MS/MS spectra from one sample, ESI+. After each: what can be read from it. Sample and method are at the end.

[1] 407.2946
m/z 57.070 [40] C4H9+ / 69.070 [100] C5H9+ / 83.086 [25] C6H11+ / 89.060 [23] / 149.023 [24] / 189.091 [46] C12H13O2+ / 223.148 [26] C17H19+ / 241.159 [20] C17H21O+ / 265.158 [33] C19H21O+ / 407.292 [22] C28H39O2+ (precursor).
Annotation: Tentative composition C28H39O2+. Another ion of the same compound would help confirm this. Estimated probability 0.88. Elutes at 15.7 min.

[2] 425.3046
m/z 57.070 [18] C4H9+ / 69.070 [100] C5H9+ / 83.086 [26] C6H11+ / 171.080 [18] C12H11O+ / 189.091 [37] C12H13O2+ / 223.148 [19] C17H19+ / 241.159 [19] C17H21O+ / 265.158 [28] C19H21O+ / 389.283 [18] C28H37O+ / 407.296 [20] C28H39O2+.
Annotation: Ion formula C28H41O3+; adduct and structure open. Estimated probability 0.92. Elutes at 15.7 min.

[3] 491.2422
m/z 123.117 [12] C9H15+ / 195.029 [10] C9H7O5+ / 243.065 [10] C14H11O4+ / 299.127 [68] C18H19O4+ / 300.131 [4] / 317.137 [24] C18H21O5+ / 355.191 [4] / 435.180 [100] C26H27O6+ / 436.184 [8] / 491.241 [16] C30H35O6+ (precursor).
Annotation: Ion C30H35O6+, likely [M+H]+ of C30H34O6; structure open. Estimated probability 0.91. Elutes at 15.7 min.

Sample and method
MS platform: Q-Exactive plus
Dose: concentration level 1
Run type: standard
Method: MS1 resolution 17K, TOP8
Material: NIH standard mixture
Project: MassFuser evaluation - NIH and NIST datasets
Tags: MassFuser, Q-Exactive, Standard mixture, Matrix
